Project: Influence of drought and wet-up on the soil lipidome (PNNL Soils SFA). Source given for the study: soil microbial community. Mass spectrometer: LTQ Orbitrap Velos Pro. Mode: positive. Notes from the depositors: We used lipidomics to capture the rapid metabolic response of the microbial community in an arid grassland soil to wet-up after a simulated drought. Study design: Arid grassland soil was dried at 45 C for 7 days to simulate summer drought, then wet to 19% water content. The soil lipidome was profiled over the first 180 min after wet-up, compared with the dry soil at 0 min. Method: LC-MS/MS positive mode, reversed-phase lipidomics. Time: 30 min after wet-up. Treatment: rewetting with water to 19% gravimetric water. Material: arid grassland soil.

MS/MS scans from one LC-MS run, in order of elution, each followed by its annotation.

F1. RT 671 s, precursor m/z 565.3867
[107.0851,73] "C8H11+",[109.1009,86] "C8H13+",[135.1166,230] "C10H15+",[223.0964,69] "C12H15O4+",[235.0963,130] "C13H15O4+",[273.1479,78] "C17H21O3+",[289.1431,252] "C17H21O4+",[291.1583,251] "C17H23O4+",[305.1376,75] "C17H21O5+",[307.1536,999] "C17H23O5+",[339.1950,186] "C22H27O3+",[343.1890,137] "C21H27O4+",[345.2059,81] "C21H29O4+",[355.1890,128] "C22H27O4+",[357.2054,569] "C22H29O4+",[361.1994,344] "C21H29O5+",[373.2001,445] "C22H29O5+",[395.2572,169] "C26H35O3+",[411.2528,180] "C26H35O4+",[423.2520,140] "C27H35O4+",[425.2690,99] "C27H37O4+",[429.2628,327] "C26H37O5+",[441.2634,205] "C27H37O5+",[479.3151,152] "C31H43O4+",[481.3316,78] "C31H45O4+",[497.3268,337] "C31H45O5+",[547.3796,130],[565.3901,299] "C36H53O5+ (precursor)"
ID: Composition C36H53O5+; not identified further. Confidence 0.92.

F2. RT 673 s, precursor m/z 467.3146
[109.1008,61] "C8H13+",[135.1165,30],[203.0699,40],[221.0807,137] "C12H13O4+",[223.0959,31],[277.1430,596] "C16H21O4+",[285.1478,70] "C18H21O3+",[325.1787,43] "C21H25O3+",[331.1898,32],[341.2105,223] "C22H29O3+",[343.1899,999] "C21H27O4+",[393.2416,49] "C26H33O3+",[397.2401,35],[399.2523,279] "C25H35O4+",[411.2525,365] "C26H35O4+",[449.3038,34],[467.3147,806] "C30H43O4+ (precursor)"
ID: Ion formula probably C30H43O4+. May be an in-source fragment. Confidence 0.90.

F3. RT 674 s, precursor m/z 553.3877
[135.1165,36],[219.1012,32],[221.0805,73] "C12H13O4+",[273.1480,43] "C17H21O3+",[275.1270,40] "C16H19O4+",[277.1430,118] "C16H21O4+",[285.1478,144] "C18H21O3+",[303.1585,52] "C18H23O4+",[325.1789,39],[331.1895,83] "C20H27O4+",[341.2104,124] "C22H29O3+",[343.1899,513] "C21H27O4+",[359.2209,111] "C22H31O4+",[361.2002,999] "C21H29O5+",[397.2370,40],[399.2520,40] "C25H35O4+",[411.2523,41] "C26H35O4+",[415.2472,34],[417.2632,36],[429.2629,55] "C26H37O5+"
ID: Likely formula C35H52O5 ([M+H]+, ion C35H53O5+). Class: Prenol lipids. Confidence 0.95.
Candidates for C35H52O5 [M+H]+, with the chance of each: CC(C)=CCCC(C)=CCC12CC3CC(C(C)(C)O)C(CC=C(C)C)(C1=O)C(=O)C(C(=O)C(C)C)(C2=O)C3(C)C: 14% | other: 86%

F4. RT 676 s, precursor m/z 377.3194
[95.0851,6] "C7H11+",[97.1007,5],[109.1008,6] "C8H13+",[111.1165,7] "C8H15+",[123.1166,6] "C9H15+",[135.1167,9] "C10H15+",[149.1322,14] "C11H17+",[155.0854,6] "C12H11+",[157.1010,102] "C12H13+",[159.1165,136] "C12H15+",[171.1166,43] "C13H15+",[173.1321,6] "C13H17+",[185.1322,7] "C14H17+",[197.1323,16] "C15H17+",[199.1478,5],[211.1479,7] "C16H19+",[250.1672,5],[251.1794,15] "C19H23+",[253.1950,35] "C19H25+",[377.3189,999] "C28H41+ (precursor)"
ID: Ion formula probably C28H41+. Confidence 0.75.

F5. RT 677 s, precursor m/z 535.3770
[135.1165,39],[221.0805,70] "C12H13O4+",[275.1272,32],[277.1429,247] "C16H21O4+",[285.1479,74] "C18H21O3+",[341.2104,169] "C22H29O3+",[343.1898,999] "C21H27O4+",[393.2419,30],[397.2375,41] "C25H33O4+",[399.2522,80] "C25H35O4+",[411.2522,149] "C26H35O4+",[467.3144,121] "C30H43O4+",[535.3771,40] "C35H51O4+ (precursor)"
ID: Ion formula probably C35H51O4+. Confidence 0.76.

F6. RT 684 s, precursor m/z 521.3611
[109.1009,32],[135.1165,50] "C10H15+",[171.1376,76] "C10H19O2+",[172.1410,38],[207.0648,129] "C11H11O4+",[227.2004,64] "C14H27O2+",[228.2037,61],[261.1120,41] "C15H17O4+",[263.1273,385] "C15H19O4+",[317.1743,36],[329.1742,999] "C20H25O4+",[331.1900,48] "C20H27O4+",[341.2098,88] "C22H29O3+",[379.2263,32],[383.2225,43] "C24H31O4+",[385.2370,156] "C24H33O4+",[397.2365,222] "C25H33O4+",[435.2908,35],[453.2996,210] "C29H41O4+",[503.3510,40],[521.3565,117] "C34H49O4+ (precursor)"
ID: Formula only (level 4): ion C34H49O4+; adduct uncertain.

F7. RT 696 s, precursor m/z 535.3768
[135.1166,63] "C10H15+",[219.1014,44] "C13H15O3+",[221.0804,107] "C12H13O4+",[275.1275,52] "C16H19O4+",[277.1429,397] "C16H21O4+",[285.1479,66] "C18H21O3+",[341.2105,195] "C22H29O3+",[343.1898,999] "C21H27O4+",[345.2051,44] "C21H29O4+",[393.2415,59] "C26H33O3+",[397.2377,37],[399.2516,119] "C25H35O4+",[411.2522,235] "C26H35O4+",[449.3040,40],[465.3362,33],[467.3143,204] "C30H43O4+",[517.3660,36],[535.3745,61] "C35H51O4+ (precursor)"
ID: Ion formula probably C35H51O4+. Class: Prenol lipids. Confidence 0.76.

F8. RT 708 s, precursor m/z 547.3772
[133.1008,42] "C10H13+",[209.0806,35],[235.0960,126] "C13H15O4+",[269.0361,74],[283.1325,55] "C18H19O3+",[283.2413,38],[289.1431,40],[291.1583,354] "C17H23O4+",[337.1797,32],[339.1944,297] "C22H27O3+",[355.1898,999] "C22H27O4+",[405.2415,79] "C27H33O3+",[407.2566,33],[409.2362,32],[411.2520,185] "C26H35O4+",[423.2522,230] "C27H35O4+",[461.3046,47] "C31H41O3+",[463.3198,58] "C31H43O3+",[479.3144,344] "C31H43O4+",[529.3665,42] "C36H49O3+",[547.3770,86] "C36H51O4+ (precursor)"
ID: Ion formula probably C36H51O4+. This ion alone may not settle the call. Confidence 0.51.

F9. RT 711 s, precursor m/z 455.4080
[345.3862,46],[363.4019,194],[381.3410,33],[397.2854,38],[399.2544,114],[423.4560,45],[437.3973,999] "C28H53O3+"
ID: Composition C28H55O4+; not identified further. Confidence 0.94.

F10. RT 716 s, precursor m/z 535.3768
[221.0804,97] "C12H13O4+",[275.1273,41] "C16H19O4+",[277.1427,219] "C16H21O4+",[285.1477,78] "C18H21O3+",[325.1785,31],[341.2103,175] "C22H29O3+",[343.1896,999] "C21H27O4+",[393.2410,46] "C26H33O3+",[397.2368,46] "C25H33O4+",[399.2523,76] "C25H35O4+",[411.2520,221] "C26H35O4+",[467.3143,108] "C30H43O4+",[535.3774,46] "C35H51O4+ (precursor)"
ID: Ion formula probably C35H51O4+. Class: Prenol lipids. Confidence 0.76.

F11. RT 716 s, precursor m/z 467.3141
[203.0701,34],[221.0804,161] "C12H13O4+",[223.0962,33],[277.1428,577] "C16H21O4+",[285.1478,60] "C18H21O3+",[325.1788,51] "C21H25O3+",[331.1896,39] "C20H27O4+",[341.2103,211] "C22H29O3+",[343.1896,982] "C21H27O4+",[351.1944,33],[393.2415,83] "C26H33O3+",[399.2520,283] "C25H35O4+",[411.2521,476] "C26H35O4+",[449.3031,41] "C30H41O3+",[467.3146,999] "C30H43O4+ (precursor)"
ID: Ion formula probably C30H43O4+. May be an in-source fragment. Confidence 0.90.

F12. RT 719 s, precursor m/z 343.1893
[123.1167,35] "C9H15+",[203.0702,313] "C12H11O3+",[205.0858,26],[221.0807,735] "C12H13O4+",[223.0963,47] "C12H15O4+",[287.1282,25],[325.1794,239] "C21H25O3+",[343.1901,999] "C21H27O4+ (precursor)"
ID: Composition C21H27O4+; not identified further. May be an in-source fragment. Confidence 1.00.

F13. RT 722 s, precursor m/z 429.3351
[93.0695,61] "C7H9+",[95.0851,93] "C7H11+",[107.0852,137] "C8H11+",[109.1009,104] "C8H13+",[121.1009,77] "C9H13+",[123.1166,75] "C9H15+",[133.1009,54] "C10H13+",[135.1167,77] "C10H15+",[145.1010,57] "C11H13+",[147.1167,91] "C11H15+",[149.0958,74] "C10H13O+",[149.1322,109] "C11H17+",[161.0960,59] "C11H13O+",[161.1324,81] "C12H17+",[163.1479,127] "C12H19+",[173.1321,53] "C13H17+",[175.1115,89] "C12H15O+",[177.1635,64] "C13H21+",[187.1479,61] "C14H19+",[189.1271,68] "C13H17O+",[191.1064,232] "C12H15O2+",[205.1583,55] "C14H21O+",[233.2260,97] "C17H29+",[269.1897,77] "C19H25O+",[369.3148,86] "C26H41O+",[393.3148,355] "C28H41O+",[411.3255,357] "C28H43O2+",[429.3357,999] "C28H45O3+ (precursor)"
ID: Likely formula C28H44O3 ([M+H]+, ion C28H45O3+). Confidence 0.73.
Candidates for C28H44O3 [M+H]+, with the chance of each: Ergosterol peroxide, CC(C)C(C)C=CC(C)C1CCC2C1(C)CCC1C23C=CC2(CC(O)CCC12C)OO3: 18% | CC1=CCCC2(C)C(CCC2C(C)C=CC(C)C(C)C)C(=O)CC2OC(CC1)CC2=O: 7% | CC(C)C(C)C=CC(C)C1CCC2C(=CC3OOCC4=C3CC(O)CC4)CCCC21C: 3% | other: 72%

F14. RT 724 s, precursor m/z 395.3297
[95.0849,10] "C7H11+",[109.1008,10] "C8H13+",[125.1322,15] "C9H17+",[145.1010,12] "C11H13+",[147.1166,10] "C11H15+",[159.1165,13] "C12H15+",[185.1320,11] "C14H17+",[199.1476,16] "C15H19+",[211.1476,11] "C16H19+",[213.1634,18] "C16H21+",[231.1732,10] "C16H23O+",[237.1632,11] "C18H21+",[241.1585,10] "C17H21O+",[251.1787,31] "C19H23+",[253.1946,21] "C19H25+",[269.1896,32] "C19H25O+",[269.2256,41] "C20H29+",[271.2053,12] "C19H27O+",[283.2417,10] "C21H31+",[293.2258,57] "C22H29+",[297.2209,10] "C21H29O+",[307.2413,30] "C23H31+",[311.2363,118] "C22H31O+",[325.2516,31] "C23H33O+",[335.2731,16] "C25H35+",[337.2880,11] "C25H37+",[377.3195,185] "C28H41+",[395.3302,999] "C28H43O+ (precursor)"
ID: Composition C28H43O+; not identified further. Class: Steroids and steroid derivatives. Confidence 1.00.

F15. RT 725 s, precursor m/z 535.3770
[109.1009,39],[123.1167,49] "C9H15+",[135.1167,69] "C10H15+",[195.0652,33],[203.0696,40] "C12H11O3+",[219.1014,69] "C13H15O3+",[221.0806,234] "C12H13O4+",[223.0964,44] "C12H15O4+",[275.1271,66] "C16H19O4+",[277.1430,458] "C16H21O4+",[285.1479,88] "C18H21O3+",[325.1792,43] "C21H25O3+",[341.2105,193] "C22H29O3+",[343.1900,999] "C21H27O4+",[345.2057,44] "C21H29O4+",[393.2422,65] "C26H33O3+",[397.2369,48] "C25H33O4+",[399.2530,92] "C25H35O4+",[411.2524,205] "C26H35O4+",[449.3040,34],[467.3147,158] "C30H43O4+",[535.3769,66] "C35H51O4+ (precursor)"
ID: Ion formula probably C35H51O4+. Class: Prenol lipids. Confidence 0.76.

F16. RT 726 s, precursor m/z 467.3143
[109.1008,40] "C8H13+",[135.1165,30],[195.0647,34] "C10H11O4+",[203.0699,31],[203.1789,27],[221.0805,156] "C12H13O4+",[223.0963,29],[275.1273,28],[277.1428,773] "C16H21O4+",[285.1477,50] "C18H21O3+",[331.1896,27],[341.2102,170] "C22H29O3+",[343.1897,763] "C21H27O4+",[351.1957,32] "C23H27O3+",[355.1891,28],[393.2411,91] "C26H33O3+",[397.2415,26],[399.2520,231] "C25H35O4+",[411.2521,508] "C26H35O4+",[449.3043,48] "C30H41O3+",[467.3144,999] "C30H43O4+ (precursor)"
ID: Ion formula probably C30H43O4+. May be an in-source fragment. Confidence 0.90.

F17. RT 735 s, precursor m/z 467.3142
[95.0850,31],[109.1008,47] "C8H13+",[123.1163,26],[135.1162,29],[203.0695,32],[221.0804,145] "C12H13O4+",[223.0959,32],[275.1272,31],[277.1427,638] "C16H21O4+",[285.1476,54] "C18H21O3+",[325.1786,34] "C21H25O3+",[331.1896,32],[341.2101,195] "C22H29O3+",[343.1895,834] "C21H27O4+",[345.2049,29],[351.1954,30],[355.1884,31],[393.2414,72] "C26H33O3+",[399.2516,282] "C25H35O4+",[411.2520,404] "C26H35O4+",[449.3041,50] "C30H41O3+",[467.3140,999] "C30H43O4+ (precursor)"
ID: Ion formula probably C30H43O4+. May be an in-source fragment. Confidence 0.90.

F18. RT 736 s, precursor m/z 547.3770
[133.1007,37],[235.0961,76] "C13H15O4+",[273.1483,33],[283.1324,38],[283.2415,57] "C21H31+",[289.1428,409] "C17H21O4+",[291.1582,347] "C17H23O4+",[339.1945,470] "C22H27O3+",[343.1903,63] "C21H27O4+",[345.2063,33],[355.1898,943] "C22H27O4+",[357.2052,117] "C22H29O4+",[393.2418,40],[395.2567,40],[405.2420,68] "C27H33O3+",[407.2576,46] "C27H35O3+",[409.2358,64] "C26H33O4+",[411.2523,542] "C26H35O4+",[423.2522,386] "C27H35O4+",[461.3046,77] "C31H41O3+",[463.3199,105] "C31H43O3+",[479.3143,999] "C31H43O4+",[529.3671,84] "C36H49O3+",[547.3761,210] "C36H51O4+ (precursor)"
ID: Ion formula probably C36H51O4+. This ion alone may not settle the call. Confidence 0.74.

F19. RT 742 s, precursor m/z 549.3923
[135.1167,44] "C10H15+",[219.1013,37],[235.0962,96] "C13H15O4+",[285.1479,98] "C18H21O3+",[289.1427,41] "C17H21O4+",[291.1586,279] "C17H23O4+",[341.2106,254] "C22H29O3+",[357.2054,999] "C22H29O4+",[359.2209,30],[407.2568,38],[411.2524,41] "C26H35O4+",[413.2678,97] "C26H37O4+",[425.2679,168] "C27H37O4+",[481.3309,131] "C31H45O4+",[549.3934,31] "C36H53O4+ (precursor)"
ID: Ion formula probably C36H53O4+. Class: Prenol lipids. Confidence 0.79.

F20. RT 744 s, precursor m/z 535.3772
[135.1165,31],[221.0805,76] "C12H13O4+",[275.1271,32],[277.1428,379] "C16H21O4+",[285.1477,56] "C18H21O3+",[285.2570,38],[341.2104,231] "C22H29O3+",[343.1896,999] "C21H27O4+",[345.2047,31],[351.1955,31],[393.2411,67] "C26H33O3+",[397.2382,37],[399.2520,195] "C25H35O4+",[411.2520,242] "C26H35O4+",[449.3036,52] "C30H41O3+",[465.3365,38],[467.3143,337] "C30H43O4+",[517.3654,42] "C35H49O3+",[535.3730,66] "C35H51O4+ (precursor)"
ID: Ion formula probably C35H51O4+. Class: Prenol lipids. Confidence 0.76.

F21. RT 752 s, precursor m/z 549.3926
[135.1165,43] "C10H15+",[219.1012,36],[235.0961,100] "C13H15O4+",[285.1477,95] "C18H21O3+",[289.1421,34],[291.1582,264] "C17H23O4+",[341.2103,249] "C22H29O3+",[357.2051,999] "C22H29O4+",[359.2204,31],[411.2523,46] "C26H35O4+",[413.2673,77] "C26H37O4+",[425.2675,139] "C27H37O4+",[481.3301,102] "C31H45O4+",[549.3925,30] "C36H53O4+ (precursor)"
ID: Ion formula probably C36H53O4+. Class: Prenol lipids. Confidence 0.79.

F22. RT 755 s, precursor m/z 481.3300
[95.0849,38],[109.1007,57] "C8H13+",[123.1166,31],[135.1165,46] "C10H15+",[219.1012,37],[235.0958,175] "C13H15O4+",[273.1484,35],[285.1477,90] "C18H21O3+",[289.1427,40] "C17H21O4+",[291.1582,639] "C17H23O4+",[341.2101,276] "C22H29O3+",[345.2059,30],[357.2050,999] "C22H29O4+",[407.2562,60] "C27H35O3+",[411.2519,40],[413.2675,254] "C26H37O4+",[425.2673,396] "C27H37O4+",[463.3210,34],[481.3301,821] "C31H45O4+ (precursor)"
ID: Ion formula probably C31H45O4+. Confidence 0.88.
